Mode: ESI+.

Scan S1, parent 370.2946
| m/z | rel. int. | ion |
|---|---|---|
| 72.0805 | 18 | C4H10N+ |
| 73.0838 | 1 |  |
| 81.0697 | 1 | C6H9+ |
| 98.0962 | 1 | C6H12N+ |
| 123.1167 | 11 | C9H15+ |
| 124.1200 | 1 |  |
| 154.1590 | 2 | C10H20N+ |
| 217.1434 | 2 |  |
| 370.2949 | 100 | C21H40NO4+ precursor |
Call: Tentative: Methyl 1,2,2,6,6-pentamethyl-4-piperidinyl sebacate (C21H39NO4, [M+H]+), C1(OC(=O)CCCCCCCCC(=O)OC)CC(C)(C)N(C)C(C)(C)C1, or a close isomer. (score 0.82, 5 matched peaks). Elutes at 6.5 min.

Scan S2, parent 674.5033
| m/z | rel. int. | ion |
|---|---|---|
| 52.0269 | 5 |  |
| 57.0339 | 5 | C3H5O+ |
| 59.0495 | 57 | C3H7O+ |
| 62.0829 | 4 |  |
| 96.9717 | 4 |  |
| 102.8563 | 4 |  |
| 115.0756 | 5 | C6H11O2+ |
| 117.0905 | 100 | C6H13O2+ |
| 123.0325 | 5 |  |
| 141.1434 | 4 |  |
| 175.1321 | 30 | C9H19O3+ |
| 183.9313 | 4 |  |
| 224.7752 | 4 |  |
| 233.1197 | 4 |  |
| 233.1745 | 5 | C12H25O4+ |
| 275.1505 | 6 |  |
| 325.0398 | 4 |  |
| 386.2031 | 5 |  |
Call: Best structure, with high confidence: PPG (11), CC(O)COC(C)COC(C)COC(C)COC(C)COC(C)COC(C)COC(C)COC(C)COC(C)COC(C)CO (C33H68O12, [M+NH4]+). Class: Organooxygen compounds. Estimated probability 0.90. Elutes at 8.7 min.
Chance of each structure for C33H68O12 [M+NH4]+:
- 90% PPG (11), CC(O)COC(C)COC(C)COC(C)COC(C)COC(C)COC(C)COC(C)COC(C)COC(C)COC(C)CO
- 10% not listed

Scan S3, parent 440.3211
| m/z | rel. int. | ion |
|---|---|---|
| 57.0339 | 4 |  |
| 59.0495 | 64 | C3H7O+ |
| 81.0695 | 2 |  |
| 87.0435 | 5 | C4H7O2+ |
| 97.0644 | 12 | C6H9O+ |
| 99.0801 | 6 | C6H11O+ |
| 101.0595 | 5 | C5H9O2+ |
| 101.0954 | 4 | C6H13O+ |
| 115.0750 | 95 | C6H11O2+ |
| 117.0907 | 100 | C6H13O2+ |
| 133.0850 | 3 |  |
| 135.1007 | 4 | C6H15O3+ |
| 141.1267 | 2 |  |
| 157.1209 | 2 |  |
| 173.1167 | 6 | C9H17O3+ |
| 175.1325 | 29 | C9H19O3+ |
| 193.0825 | 3 |  |
| 231.1579 | 4 |  |
| 233.1747 | 8 | C12H25O4+ |
| 236.1848 | 2 |  |
| 237.1106 | 2 |  |
| 322.1532 | 3 |  |
Call: C21H46NO8+; most likely C21H42O8 as [M+NH4]+. No structure assigned. Estimated probability 0.97. Elutes at 6.7 min.
Chance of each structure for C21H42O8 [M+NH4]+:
- 10% CC(O)COC(C)COC(C)COC(C)COC(C)COC(C)COCC1CO1 (in silico)
- 3% CC(=O)COC(C)COC(C)COC(C)COC(C)COC(C)COC(C)CO (in silico)
- 87% not listed

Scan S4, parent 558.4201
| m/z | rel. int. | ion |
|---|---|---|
| 57.0332 | 4 | C3H5O+ |
| 59.0488 | 69 | C3H7O+ |
| 99.0800 | 4 | C6H11O+ |
| 101.0958 | 5 | C6H13O+ |
| 115.0750 | 7 | C6H11O2+ |
| 117.0906 | 100 | C6H13O2+ |
| 135.1011 | 4 |  |
| 158.1185 | 2 |  |
| 175.1324 | 26 | C9H19O3+ |
| 233.1791 | 7 |  |
Call: Best structure, with high confidence: PPG (9), CC(O)COC(C)COC(C)COC(C)COC(C)COC(C)COC(C)COC(C)COC(C)CO (C27H56O10, [M+NH4]+). Estimated probability 0.95. Elutes at 7.8 min.
Chance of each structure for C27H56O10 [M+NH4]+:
- 95% PPG (9), CC(O)COC(C)COC(C)COC(C)COC(C)COC(C)COC(C)COC(C)COC(C)CO
- 5% not listed

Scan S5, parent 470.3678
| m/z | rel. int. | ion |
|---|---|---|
| 59.0466 | 9 |  |
| 59.0496 | 65 | C3H7O+ |
| 87.0801 | 100 | C5H11O+ |
| 101.0593 | 6 | C5H9O2+ |
| 101.0959 | 14 | C6H13O+ |
| 103.0749 | 45 | C5H11O2+ |
| 107.0489 | 7 | C7H7O+ |
| 117.0906 | 29 | C6H13O2+ |
| 145.1220 | 60 | C8H17O2+ |
| 149.0942 | 8 |  |
| 161.1170 | 22 | C8H17O3+ |
| 184.0715 | 6 |  |
| 219.1587 | 6 | C11H23O4+ |
| 229.1410 | 16 |  |
| 268.2235 | 6 |  |
| 270.2797 | 9 |  |
| 274.9056 | 6 |  |
| 288.2890 | 11 | C17H38NO2+ |
| 309.1680 | 6 |  |
| 355.3032 | 6 |  |
| 379.4056 | 7 |  |
| 455.9952 | 7 |  |
Call: C23H52NO8+; most likely C23H48O8 as [M+NH4]+. No structure assigned. Class: Organooxygen compounds. Estimated probability 0.93. Elutes at 8.5 min.
Chance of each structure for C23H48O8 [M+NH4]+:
- 34% CCOCC(C)OCC(C)OCC(C)OCC(C)OCC(C)OCC(C)OCC(C)O
- 9% CCOC(C)COC(C)COC(C)COC(C)COC(C)COC(C)COC(C)CO
- 4% CC(C)OCC(C)OCC(C)OCC(C)OCC(C)OCC(C)OCC(C)OCCO (in silico)
- 53% not listed

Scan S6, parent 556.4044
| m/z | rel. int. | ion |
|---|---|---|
| 57.0340 | 3 |  |
| 59.0466 | 10 |  |
| 59.0496 | 44 | C3H7O+ |
| 69.0701 | 2 |  |
| 87.0439 | 3 |  |
| 87.0801 | 3 |  |
| 97.0643 | 14 | C6H9O+ |
| 99.0800 | 5 | C6H11O+ |
| 101.0596 | 2 |  |
| 101.0959 | 3 |  |
| 115.0749 | 100 | C6H11O2+ |
| 117.0905 | 67 | C6H13O2+ |
| 133.0854 | 2 |  |
| 135.1014 | 3 |  |
| 173.1170 | 3 |  |
| 175.1324 | 16 | C9H19O3+ |
| 233.1741 | 5 | C12H25O4+ |
Call: C27H58NO10+; most likely C27H54O10 as [M+NH4]+. No structure assigned. Estimated probability 0.94. Elutes at 8.1 min.

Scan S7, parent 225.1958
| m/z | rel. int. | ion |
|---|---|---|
| 100.1118 | 11 | C6H14N+ from *NC1CCCCC1 |
| 143.1178 | 2 | C7H15N2O+ from *NC(=O)NC1CCCCC1 |
| 225.1959 | 100 | C13H25N2O+ precursor |
Call: Best structure, with high confidence: Dicyclohexylurea, O=C(NC1CCCCC1)NC1CCCCC1 (C13H24N2O, [M+H]+). Estimated probability 0.98. Elutes at 7.5 min.
Chance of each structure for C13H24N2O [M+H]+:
- 98% Dicyclohexylurea, O=C(NC1CCCCC1)NC1CCCCC1
- 2% not listed

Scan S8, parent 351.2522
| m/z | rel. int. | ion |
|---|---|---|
| 95.0852 | 18 | C7H11+ |
| 109.1008 | 19 | C8H13+ |
| 119.0847 | 15 | C9H11+ |
| 121.1002 | 15 | C9H13+ |
| 123.1162 | 23 | C9H15+ |
| 135.1160 | 14 | C10H15+ |
| 147.1165 | 16 | C11H15+ |
| 149.0951 | 16 | C10H13O+ |
| 149.1321 | 17 | C11H17+ |
| 195.1734 | 13 | C13H23O+ |
| 201.1628 | 16 | C15H21+ |
| 213.1263 | 15 |  |
| 241.1952 | 23 | C18H25+ |
| 261.1850 | 18 | C17H25O2+ |
| 273.2214 | 20 | C19H29O+ |
| 283.2053 | 67 | C20H27O+ |
| 301.2151 | 55 | C20H29O2+ |
| 315.2295 | 31 |  |
| 319.2272 | 26 |  |
| 333.2053 | 14 |  |
| 333.2419 | 100 | C21H33O3+ |
| 351.2487 | 72 | C21H35O4+ precursor |
Call: C21H35O4+; most likely C21H34O4 as [M+H]+. No structure assigned. Class: Prenol lipids. Estimated probability 0.90. Elutes at 9.0 min.

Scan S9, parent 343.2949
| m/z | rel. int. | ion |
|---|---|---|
| 240.2319 | 100 | C15H30NO+ |
| 241.2352 | 17 |  |
Call: Composition C19H39N2O3+; not identified further. Class: Carboxylic acids and derivatives. Estimated probability 0.99. Elutes at 7.5 min.

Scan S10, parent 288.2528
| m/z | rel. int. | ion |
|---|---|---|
| 70.0648 | 3 | C4H8N+ |
| 88.0753 | 63 | C4H10NO+ |
| 106.0859 | 100 | C4H12NO2+ |
| 227.2001 | 54 | C14H27O2+ |
| 270.2427 | 4 | C16H32NO2+ |
| 279.0225 | 3 |  |
| 288.2571 | 18 |  |
Call: [M+H]+ of Lauryl diethanolamide (C16H33NO3); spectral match. CCCCCCCCCCCC(=O)N(CCO)CCO The spectrum does not place double bonds or branches. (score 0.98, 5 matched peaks). Elutes at 8.6 min.

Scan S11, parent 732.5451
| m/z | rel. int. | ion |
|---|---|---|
| 55.0101 | 3 |  |
| 57.0340 | 6 | C3H5O+ |
| 59.0495 | 68 | C3H7O+ |
| 69.9114 | 3 |  |
| 77.0592 | 3 |  |
| 87.0434 | 5 | C4H7O2+ |
| 92.8978 | 3 |  |
| 99.0797 | 6 | C6H11O+ |
| 101.0949 | 6 | C6H13O+ |
| 115.0752 | 12 | C6H11O2+ |
| 117.0906 | 100 | C6H13O2+ |
| 122.1436 | 3 |  |
| 144.8923 | 3 |  |
| 152.0232 | 4 |  |
| 175.1321 | 25 | C9H19O3+ |
| 233.1737 | 8 | C12H25O4+ |
| 247.1756 | 3 |  |
| 283.1874 | 3 |  |
| 296.9230 | 4 |  |
| 551.6386 | 3 |  |
| 653.9510 | 3 |  |
| 683.7654 | 4 |  |
Call: Best structure, with high confidence: PPG (12), CC(O)COC(C)COC(C)COC(C)COC(C)COC(C)COC(C)COC(C)COC(C)COC(C)COC(C)COC(C)CO (C36H74O13, [M+NH4]+). Class: Organooxygen compounds. Estimated probability 0.92. Elutes at 9.0 min.
Chance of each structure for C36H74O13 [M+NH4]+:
- 92% PPG (12), CC(O)COC(C)COC(C)COC(C)COC(C)COC(C)COC(C)COC(C)COC(C)COC(C)COC(C)COC(C)CO
- 8% not listed

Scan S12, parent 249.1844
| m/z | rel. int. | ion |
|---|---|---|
| 109.0643 | 4 |  |
| 133.1008 | 2 |  |
| 147.1164 | 2 |  |
| 161.0957 | 10 | C11H13O+ |
| 173.1319 | 2 |  |
| 175.1112 | 3 |  |
| 189.1271 | 3 |  |
| 189.1632 | 4 |  |
| 191.1424 | 5 | C13H19O+ |
| 213.1633 | 4 |  |
| 231.1737 | 100 | C16H23O+ |
| 249.1841 | 83 | C16H25O2+ precursor |
Call: Composition C16H25O2+; not identified further. Estimated probability 1.00. Elutes at 8.0 min.

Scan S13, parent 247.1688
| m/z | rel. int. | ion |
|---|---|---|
| 133.1008 | 1 | C10H13+ |
| 135.0800 | 2 | C9H11O+ |
| 147.0800 | 2 | C10H11O+ |
| 159.1166 | 1 | C12H15+ |
| 173.0962 | 2 | C12H13O+ |
| 173.1321 | 3 | C13H17+ |
| 174.1399 | 2 | C13H18+• |
| 187.1115 | 3 | C13H15O+ |
| 187.1474 | 3 | C14H19+ |
| 189.1270 | 11 | C13H17O+ |
| 191.1064 | 2 | C12H15O2+ |
| 201.1270 | 2 | C14H17O+ |
| 201.1633 | 2 | C15H21+ |
| 203.1422 | 1 | C14H19O+ |
| 205.0859 | 1 |  |
| 205.1215 | 2 | C13H17O2+ |
| 205.1581 | 3 | C14H21O+ |
| 219.1363 | 2 |  |
| 227.0494 | 2 |  |
| 229.1224 | 4 |  |
| 229.1581 | 15 | C16H21O+ |
| 247.1684 | 100 | C16H23O2+ precursor |
Call: Composition C16H23O2+; not identified further. Estimated probability 1.00. Elutes at 7.8 min.

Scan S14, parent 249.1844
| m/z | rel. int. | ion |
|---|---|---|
| 95.0852 | 2 | C7H11+ |
| 107.0852 | 2 | C8H11+ |
| 109.1010 | 1 | C8H13+ |
| 121.1009 | 2 | C9H13+ |
| 133.1010 | 3 | C10H13+ |
| 135.1165 | 1 | C10H15+ |
| 147.1165 | 4 | C11H15+ |
| 161.1322 | 3 | C12H17+ |
| 163.1479 | 8 | C12H19+ |
| 165.1271 | 4 | C11H17O+ |
| 171.1165 | 2 | C13H15+ |
| 173.1321 | 4 | C13H17+ |
| 177.1634 | 4 | C13H21+ |
| 189.1635 | 6 | C14H21+ |
| 203.1791 | 10 | C15H23+ |
| 207.1374 | 1 | C13H19O2+ |
| 207.1740 | 7 | C14H23O+ |
| 213.1635 | 21 | C16H21+ |
| 221.1896 | 10 | C15H25O+ |
| 231.1382 | 1 |  |
| 231.1740 | 20 | C16H23O+ |
| 249.1843 | 100 | C16H25O2+ precursor |
Call: Composition C16H25O2+; not identified further. Estimated probability 1.00. Elutes at 8.8 min.

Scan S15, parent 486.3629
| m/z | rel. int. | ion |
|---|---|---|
| 59.0495 | 100 | C3H7O+ |
| 87.0436 | 5 | C4H7O2+ |
| 99.0795 | 7 | C6H11O+ |
| 101.0595 | 16 | C5H9O2+ |
| 103.0750 | 91 | C5H11O2+ |
| 115.0751 | 19 | C6H11O2+ |
| 117.0907 | 92 | C6H13O2+ |
| 127.0739 | 3 |  |
| 135.1006 | 9 | C6H15O3+ |
| 143.1170 | 5 |  |
| 149.0937 | 4 |  |
| 161.1169 | 49 | C8H17O3+ |
| 175.1327 | 18 | C9H19O3+ |
| 187.0931 | 5 |  |
| 219.1589 | 17 | C11H23O4+ |
| 229.1408 | 5 |  |
| 233.1741 | 6 | C12H25O4+ |
| 277.2000 | 3 |  |
| 287.1288 | 4 |  |
| 337.1233 | 5 |  |
| 357.8568 | 5 |  |
| 468.1715 | 6 |  |
Call: C23H52NO9+; most likely C23H48O9 as [M+NH4]+. No structure assigned. Class: Organooxygen compounds. Estimated probability 0.93. Elutes at 6.5 min.
Chance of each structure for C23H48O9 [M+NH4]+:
- 9% CC(O)COC(C)COC(C)COC(C)COC(C)COC(C)COC(C)COCCO (in silico)
- 3% CC(CO)OCC(C)OCC(C)OCC(C)OCC(C)OCC(C)OCC(C)OCCO (in silico)
- 88% not listed

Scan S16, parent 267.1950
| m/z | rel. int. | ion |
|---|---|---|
| 81.0709 | 3 |  |
| 85.0658 | 5 |  |
| 95.0865 | 4 |  |
| 107.0851 | 4 | C8H11+ |
| 109.0644 | 4 | C7H9O+ |
| 121.1007 | 5 | C9H13+ |
| 123.0800 | 10 | C8H11O+ |
| 133.1008 | 5 | C10H13+ |
| 135.1162 | 3 |  |
| 137.0959 | 3 |  |
| 147.1164 | 3 |  |
| 161.1320 | 3 |  |
| 179.1424 | 5 | C12H19O+ |
| 193.0858 | 7 |  |
| 221.1892 | 4 | C15H25O+ |
| 225.1275 | 4 |  |
| 231.1740 | 4 | C16H23O+ |
| 239.1059 | 4 |  |
| 249.1077 | 3 |  |
| 249.1507 | 4 |  |
| 249.1843 | 83 | C16H25O2+ |
| 267.1945 | 100 | C16H27O3+ precursor |
Call: C16H27O3+; most likely C16H26O3 as [M+H]+. No structure assigned. Estimated probability 0.95. Elutes at 8.0 min.
Chance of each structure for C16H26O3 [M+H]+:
- 8% 9-(5-propylfuran-2-yl)nonanoic acid, CCCc1ccc(CCCCCCCCC(=O)O)o1
- 5% 3,4-Dimethyl-5-propyl-2-furanheptanoic acid, CCCc1oc(CCCCCCC(=O)O)c(C)c1C
- 87% not listed

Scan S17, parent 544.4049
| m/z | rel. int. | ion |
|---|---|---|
| 59.0468 | 17 |  |
| 59.0498 | 61 | C3H7O+ |
| 69.9252 | 3 |  |
| 74.0925 | 3 |  |
| 87.0440 | 5 | C4H7O2+ |
| 99.0802 | 7 | C6H11O+ |
| 101.0594 | 17 | C5H9O2+ |
| 101.0960 | 5 | C6H13O+ |
| 103.0749 | 100 | C5H11O2+ |
| 114.1330 | 3 |  |
| 115.0750 | 19 | C6H11O2+ |
| 117.0906 | 64 | C6H13O2+ |
| 121.0860 | 3 |  |
| 138.0558 | 3 |  |
| 161.1168 | 44 | C8H17O3+ |
| 175.1320 | 14 | C9H19O3+ |
| 219.1602 | 12 |  |
| 256.7397 | 3 |  |
| 260.8251 | 3 |  |
| 298.9008 | 3 |  |
| 518.5486 | 3 |  |
| 526.2482 | 3 |  |
Call: C26H58NO10+; most likely C26H54O10 as [M+NH4]+. No structure assigned. Estimated probability 0.99. Elutes at 7.2 min.

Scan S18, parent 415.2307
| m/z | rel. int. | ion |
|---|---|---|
| 83.0853 | 9 | C6H11+ |
| 93.0695 | 2 |  |
| 97.1009 | 42 | C7H13+ |
| 107.0853 | 11 | C8H11+ |
| 125.0960 | 92 | C8H13O+ |
| 135.0804 | 8 | C9H11O+ |
| 143.1066 | 12 | C8H15O2+ |
| 153.0909 | 10 | C9H13O2+ |
| 171.1015 | 25 | C9H15O3+ |
| 189.1120 | 100 | C9H17O4+ |
| 217.1052 | 2 |  |
| 227.1276 | 28 | C12H19O4+ |
| 229.1409 | 4 |  |
| 245.1377 | 4 | C12H21O5+ |
| 301.0714 | 2 |  |
| 397.2233 | 4 |  |
| 415.2307 | 79 | C21H35O8+ precursor |
Call: Composition C21H35O8+; not identified further. Estimated probability 0.96. Elutes at 6.8 min.

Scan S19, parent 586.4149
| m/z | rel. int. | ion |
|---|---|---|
| 59.0467 | 5 |  |
| 59.0496 | 23 | C3H7O+ |
| 73.0644 | 23 | C4H9O+ |
| 87.0436 | 100 | C4H7O2+ |
| 89.0596 | 3 |  |
| 99.0798 | 2 |  |
| 101.0595 | 4 | C5H9O2+ |
| 115.0746 | 5 | C6H11O2+ |
| 117.0905 | 28 | C6H13O2+ |
| 145.0855 | 68 | C7H13O3+ |
| 157.1220 | 3 |  |
| 175.1327 | 8 | C9H19O3+ |
| 185.1530 | 3 |  |
| 203.1272 | 3 |  |
| 228.2683 | 3 |  |
| 229.1410 | 3 |  |
| 233.1736 | 3 |  |
| 519.2563 | 2 |  |
Call: C28H60NO11+; most likely C28H56O11 as [M+NH4]+. No structure assigned. Estimated probability 0.91. Elutes at 8.8 min.

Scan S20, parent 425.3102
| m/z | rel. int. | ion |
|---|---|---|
| 57.0332 | 7 | C3H5O+ |
| 59.0488 | 96 | C3H7O+ |
| 60.0522 | 3 |  |
| 81.0692 | 2 |  |
| 99.0797 | 4 |  |
| 101.0957 | 4 |  |
| 115.0751 | 6 | C6H11O2+ |
| 117.0906 | 100 | C6H13O2+ |
| 118.0941 | 5 |  |
| 135.1015 | 3 |  |
| 167.0708 | 2 |  |
| 175.1324 | 18 | C9H19O3+ |
| 181.0498 | 2 |  |
| 187.0962 | 3 |  |
| 193.0866 | 3 |  |
| 201.1137 | 2 |  |
| 233.1797 | 3 |  |
| 239.0939 | 2 |  |
| 365.1673 | 3 |  |
Call: C21H44O8, [M+H]+: PPG (7) or an isomer (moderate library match). C(O)C(C)OCC(C)OCC(C)OCC(C)OCC(C)OCC(C)OCC(C)O. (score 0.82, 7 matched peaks). Elutes at 6.5 min.

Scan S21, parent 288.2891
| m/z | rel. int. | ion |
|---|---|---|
| 71.0852 | 1 | C5H11+ |
| 85.1008 | 1 | C6H13+ |
| 88.0753 | 2 |  |
| 106.0859 | 11 |  |
| 288.2892 | 100 | C17H38NO2+ precursor |
Call: Composition C17H38NO2+; not identified further. Estimated probability 1.00. Elutes at 7.5 min.

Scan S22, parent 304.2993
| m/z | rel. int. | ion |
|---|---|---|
| 91.0540 | 6 | C7H7+ |
| 212.2372 | 11 | C14H30N+ |
| 213.2406 | 2 |  |
| 304.2996 | 100 | C21H38N+ precursor |
Call: [M]+ of C21H38N: Benzododecinium, CCCCCCCCCCCC[N+](C)(C)Cc1ccccc1, or an isomer much like it. Class: Benzene and substituted derivatives. Estimated probability 0.97. Elutes at 8.9 min.
Chance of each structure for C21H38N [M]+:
- 97% Benzododecinium, CCCCCCCCCCCC[N+](C)(C)Cc1ccccc1
- 3% not listed

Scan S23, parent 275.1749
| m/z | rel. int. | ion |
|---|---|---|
| 85.1008 | 14 | C6H13+ |
| 98.0232 | 56 | C4H4NO2+ |
| 102.1273 | 6 | C6H16N+ |
| 174.0546 | 20 | C10H8NO2+ |
| 182.1172 | 100 | C10H16NO2+ |
| 191.0813 | 5 | C10H11N2O2+ |
| 257.1534 | 4 |  |
| 257.1895 | 6 |  |
Call: C16H23N2O2+; most likely C16H22N2O2 as [M+H]+. No structure assigned. Class: Benzene and substituted derivatives. Estimated probability 0.96. Elutes at 8.5 min.

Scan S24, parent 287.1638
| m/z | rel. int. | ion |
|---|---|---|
| 145.1008 | 3 | C11H13+ |
| 159.0802 | 47 | C11H11O+ |
| 159.1169 | 2 | C12H15+ |
| 171.0800 | 3 | C12H11O+ |
| 185.0956 | 4 | C13H13O+ |
| 189.0915 | 2 |  |
| 199.1470 | 3 | C15H19+ |
| 213.1272 | 2 | C15H17O+ |
| 227.1065 | 3 | C15H15O2+ |
| 227.1427 | 3 | C16H19O+ |
| 227.1792 | 2 |  |
| 231.1386 | 2 |  |
| 241.1583 | 13 | C17H21O+ |
| 241.1926 | 3 |  |
| 245.1521 | 3 | C16H21O2+ |
| 255.1013 | 2 |  |
| 259.1118 | 2 |  |
| 259.1675 | 4 |  |
| 269.1153 | 3 |  |
| 269.1529 | 10 | C18H21O2+ |
| 269.1898 | 4 |  |
| 287.1643 | 100 | C18H23O3+ precursor |
Call: Composition C18H23O3+; not identified further. Class: Prenol lipids. Estimated probability 1.00. Elutes at 8.4 min.

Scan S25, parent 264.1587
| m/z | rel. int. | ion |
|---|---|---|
| 99.0439 | 7 | C5H7O2+ |
| 163.1115 | 6 | C11H15O+ |
| 164.1147 | 9 |  |
| 166.1304 | 5 |  |
| 173.0595 | 5 |  |
| 183.1163 | 5 | C14H15+ |
| 191.1062 | 4 |  |
| 192.1097 | 15 |  |
| 201.1266 | 16 | C14H17O+ |
| 204.1454 | 6 |  |
| 206.1254 | 6 |  |
| 208.0836 | 6 |  |
| 208.1047 | 7 |  |
| 211.1123 | 7 | C15H15O+ |
| 218.1204 | 33 |  |
| 222.1566 | 14 |  |
| 229.1221 | 25 | C15H17O2+ |
| 232.0742 | 4 |  |
| 232.0972 | 4 |  |
| 246.1556 | 12 |  |
| 246.2203 | 20 |  |
| 247.1323 | 100 | C15H19O3+ |
Call: Composition C15H22NO3+; not identified further. Estimated probability 0.98. Elutes at 7.4 min.

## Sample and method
Source given for the study: environmental samples
Mass spectrometer: LTQ Orbitrap Elite
Preparation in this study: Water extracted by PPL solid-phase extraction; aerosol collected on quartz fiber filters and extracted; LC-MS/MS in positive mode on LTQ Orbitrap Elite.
This injection: material: aerosol; latitude and longitude as deposited: 32.54 N, 117.12 W; setting: coastal air; method: LC-MS/MS positive mode, LTQ Orbitrap Elite; site: Border Field
Project: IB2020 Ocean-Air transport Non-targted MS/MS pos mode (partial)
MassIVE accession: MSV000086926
